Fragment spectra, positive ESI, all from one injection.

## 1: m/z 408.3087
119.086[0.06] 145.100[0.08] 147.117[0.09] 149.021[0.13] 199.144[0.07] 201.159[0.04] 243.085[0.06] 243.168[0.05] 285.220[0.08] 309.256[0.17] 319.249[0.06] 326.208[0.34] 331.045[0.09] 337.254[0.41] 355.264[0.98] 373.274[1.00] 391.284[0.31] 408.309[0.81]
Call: Formula C24H38O4, ion [M+NH4]+. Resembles 12-Ketolithocholic acid (C12CCC(C(C)CCC(=O)O)C1(C)C(=O)CC1C2CCC2CC(O)CCC21C) but not peak for peak; possibly an isomer. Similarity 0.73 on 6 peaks. tR 0.6 min.
Assigned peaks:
- 309.256 C23H33+ loss of CH9NO4
- 337.254 C24H33O+ loss of H9NO3
- 355.264 C24H35O2+ loss of 2 H2O + NH3
- 373.274 C24H37O3+ loss of H2O + NH3
- 391.284 C24H39O4+ loss of NH3
- 408.309 C24H42NO4+ precursor

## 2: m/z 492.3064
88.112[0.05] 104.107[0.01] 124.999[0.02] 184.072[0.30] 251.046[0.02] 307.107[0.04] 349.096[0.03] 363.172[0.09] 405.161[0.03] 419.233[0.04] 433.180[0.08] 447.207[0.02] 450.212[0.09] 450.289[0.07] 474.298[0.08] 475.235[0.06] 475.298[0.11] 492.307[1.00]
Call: LPC 16:2, C24H46NO7P, [M+H]+; lysophosphatidylcholine by its class-specific fragments. tR 1.0 min.
Assigned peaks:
- 88.112 C5H14N+
- 104.107 C5H14NO+
- 184.072 C5H15NO4P+
- 251.046 C12H12O4P+
- 474.298 C24H45NO6P+ loss of H2O
- 492.307 C24H47NO7P+ precursor

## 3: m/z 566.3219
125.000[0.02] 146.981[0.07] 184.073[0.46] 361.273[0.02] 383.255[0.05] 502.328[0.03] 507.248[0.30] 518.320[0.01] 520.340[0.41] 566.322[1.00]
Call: The ion is C28H50NNaO7P+. Class: Glycerophospholipids. Confidence 0.98. tR 1.2 min.
Assigned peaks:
- 146.981 C2H5NaO4P+
- 507.248 C25H41NaO7P+ loss of C3H9N
- 566.322 C28H50NNaO7P+ precursor

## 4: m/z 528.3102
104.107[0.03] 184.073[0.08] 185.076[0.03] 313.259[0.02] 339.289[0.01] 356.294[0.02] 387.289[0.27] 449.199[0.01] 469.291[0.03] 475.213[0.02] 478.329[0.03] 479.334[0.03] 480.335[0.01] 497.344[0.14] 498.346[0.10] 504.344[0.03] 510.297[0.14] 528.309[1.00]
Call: The ion is C27H47NO7P+. Confidence 0.91. tR 1.7 min.
Assigned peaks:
- 104.107 C5H14NO+
- 184.073 C5H15NO4P+
- 339.289 C21H39O3+
- 356.294 C24H38NO+
- 387.289 C25H39O3+
- 510.297 C27H45NO6P+ loss of H2O
- 528.309 C27H47NO7P+ precursor

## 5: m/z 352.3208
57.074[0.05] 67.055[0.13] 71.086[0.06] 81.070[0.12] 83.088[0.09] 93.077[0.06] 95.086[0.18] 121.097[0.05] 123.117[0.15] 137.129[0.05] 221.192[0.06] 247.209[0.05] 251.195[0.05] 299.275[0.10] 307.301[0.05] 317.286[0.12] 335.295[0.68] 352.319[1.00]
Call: The ion is C22H42NO2+. Confidence 0.99. tR 2.2 min.
Assigned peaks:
- 67.055 C5H7+
- 71.086 C5H11+
- 81.070 C6H9+
- 95.086 C7H11+
- 123.117 C9H15+
- 221.192 C15H25O+
- 299.275 C22H35+ loss of 2 H2O + NH3
- 307.301 C21H39O+ loss of CH3NO
- 317.286 C22H37O+ loss of H2O + NH3
- 335.295 C22H39O2+ loss of NH3
- 352.319 C22H42NO2+ precursor

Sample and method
Organism: Mus musculus
Material: plasma
Time: 10 months
Treatment: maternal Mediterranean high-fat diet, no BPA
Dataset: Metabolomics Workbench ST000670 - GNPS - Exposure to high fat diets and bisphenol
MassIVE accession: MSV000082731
